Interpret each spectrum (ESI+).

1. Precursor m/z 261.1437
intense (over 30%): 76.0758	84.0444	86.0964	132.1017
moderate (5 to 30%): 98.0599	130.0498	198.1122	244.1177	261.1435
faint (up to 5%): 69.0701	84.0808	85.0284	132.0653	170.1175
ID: Main product ions: 132.1017 C6H14NO2+, 130.0498 C5H8NO3+, 86.0964 C5H12N+, 84.0444 C4H6NO+. C11H20N2O5, [M+H]+: gamma-Glutamylleucine or an isomer (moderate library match). CC(C)CC(NC(=O)CCC(N)C(=O)O)C(=O)O. Compound class: Organic acids and derivatives / Carboxylic acids and derivatives. Retention 42 s.

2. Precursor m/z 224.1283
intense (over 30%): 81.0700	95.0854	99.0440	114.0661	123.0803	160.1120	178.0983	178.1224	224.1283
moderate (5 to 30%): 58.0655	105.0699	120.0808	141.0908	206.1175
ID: Main product ions: 178.1224 C11H16NO+, 160.1120 C11H14N+. The ion is C12H18NO3+. Retention 43 s.

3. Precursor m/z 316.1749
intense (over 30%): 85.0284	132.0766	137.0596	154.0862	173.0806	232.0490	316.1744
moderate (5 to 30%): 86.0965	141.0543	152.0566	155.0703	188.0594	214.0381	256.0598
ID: Fragment formulas: 173.0806 C8H13O4+, 154.0862 C8H12NO2+, 137.0596 C8H9O2+, 85.0284 C4H5O2+. Level 3: CAR 8:2;O2 | C15H25NO6 | [M+H]+. Retention 45 s.

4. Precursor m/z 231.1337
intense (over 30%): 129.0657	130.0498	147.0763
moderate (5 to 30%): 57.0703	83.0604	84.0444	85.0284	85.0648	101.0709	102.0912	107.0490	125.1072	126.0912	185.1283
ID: Likely formula C10H18N2O4 ([M+H]+, ion C10H19N2O4+). Class: Carboxylic acids and derivatives. Retention 46 s.
Possible structures for C10H18N2O4 [M+H]+ (probability): valerylglutamine, CCCCC(=O)NC(CCC(N)=O)C(=O)O, p=0.21 | isovalerylglutamine, CC(C)CC(=O)NC(CCC(N)=O)C(=O)O, p=0.06 | something else, p=0.73

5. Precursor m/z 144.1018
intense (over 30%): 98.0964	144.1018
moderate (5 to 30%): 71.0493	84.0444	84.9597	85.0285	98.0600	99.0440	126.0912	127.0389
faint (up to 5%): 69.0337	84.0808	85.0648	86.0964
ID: Assigned ions: 99.0440 C5H7O2+, 98.0964 C6H12N+, 98.0600 C5H8NO+. The ion is C7H14NO2+. Retention 46 s.

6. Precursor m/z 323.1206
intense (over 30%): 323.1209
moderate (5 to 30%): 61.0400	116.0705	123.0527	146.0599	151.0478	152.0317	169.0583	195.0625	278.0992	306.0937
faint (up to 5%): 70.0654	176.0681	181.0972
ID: Fragments: 306.0937 C13H17NNaO6+, 195.0625 C8H12NaO4+, 152.0317 C5H7NNaO3+, 151.0478 C5H8N2NaO2+, 146.0599 C9H8NO+, 123.0527 C4H8N2NaO+. Likely formula C13H20N2O6 ([M+Na]+, ion C13H20N2NaO6+). Class: Carboxylic acids and derivatives. Retention 47 s.

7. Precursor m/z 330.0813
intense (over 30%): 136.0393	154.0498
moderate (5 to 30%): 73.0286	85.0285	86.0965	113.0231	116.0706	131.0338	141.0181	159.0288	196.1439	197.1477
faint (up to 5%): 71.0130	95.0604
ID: Assigned ions: 154.0498 C7H8NO3+, 141.0181 C6H5O4+, 136.0393 C7H6NO2+, 131.0338 C5H7O4+, 113.0231 C5H5O3+, 85.0285 C4H5O2+. The ion is C13H16NO9+. Class: Organooxygen compounds. Retention 48 s.

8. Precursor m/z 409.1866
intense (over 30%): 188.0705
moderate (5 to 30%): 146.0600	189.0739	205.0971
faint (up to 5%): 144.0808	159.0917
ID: Fragments: 205.0971 C11H13N2O2+, 188.0705 C11H10NO2+, 146.0600 C9H8NO+. The ion is C22H25N4O4+. Class: Indoles and derivatives. Retention 49 s.
Possible structures for C11H12N2O2 [2M+H]+ (probability): Tryptophan, NC(Cc1c[nH]c2ccccc12)C(=O)O, p=0.30 | something else, p=0.70

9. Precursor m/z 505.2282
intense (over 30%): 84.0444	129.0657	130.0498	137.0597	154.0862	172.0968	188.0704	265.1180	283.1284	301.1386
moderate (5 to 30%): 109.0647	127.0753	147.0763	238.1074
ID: Main product ions: 301.1386 C13H21N2O6+, 172.0968 C8H14NO3+, 137.0597 C8H9O2+, 130.0498 C5H8NO3+. Likely formula C24H32N4O8 ([M+H]+, ion C24H33N4O8+). Class: Carboxylic acids and derivatives. Retention 50 s.

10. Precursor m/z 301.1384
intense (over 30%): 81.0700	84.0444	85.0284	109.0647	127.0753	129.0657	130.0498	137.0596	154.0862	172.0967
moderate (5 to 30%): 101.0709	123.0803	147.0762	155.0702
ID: Fragments: 137.0596 C8H9O2+, 130.0498 C5H8NO3+, 85.0284 C4H5O2+. The ion is C13H21N2O6+. Class: Carboxylic acids and derivatives. Retention 54 s.

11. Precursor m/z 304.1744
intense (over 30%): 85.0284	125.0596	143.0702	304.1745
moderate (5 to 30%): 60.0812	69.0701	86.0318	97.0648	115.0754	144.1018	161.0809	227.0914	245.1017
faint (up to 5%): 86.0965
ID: Fragments: 143.0702 C7H11O3+, 125.0596 C7H9O2+, 85.0284 C4H5O2+. acylcarnitine; CAR 7:1;O2; C14H25NO6; [M+H]+. Retention 54 s.

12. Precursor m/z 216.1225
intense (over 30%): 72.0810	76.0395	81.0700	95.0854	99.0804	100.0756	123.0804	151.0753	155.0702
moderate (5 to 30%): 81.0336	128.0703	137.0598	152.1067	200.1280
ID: Main product ions: 155.0702 C8H11O3+, 99.0804 C6H11O+, 95.0854 C7H11+, 72.0810 C4H10N+. Likely formula C10H17NO4 ([M+H]+, ion C10H18NO4+). Retention 54 s.

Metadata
Organism or sample type: Homo sapiens
MS platform: Q Exactive
Preparation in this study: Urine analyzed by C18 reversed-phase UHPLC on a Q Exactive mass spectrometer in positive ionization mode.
Run details: material: urine; clinical group: healthy; method: C18 RP-UHPLC positive mode, Q Exactive
Dataset: SEED Grants - - Urine
Keywords: GNPS, Urine, SEED Grants, Metabolomics
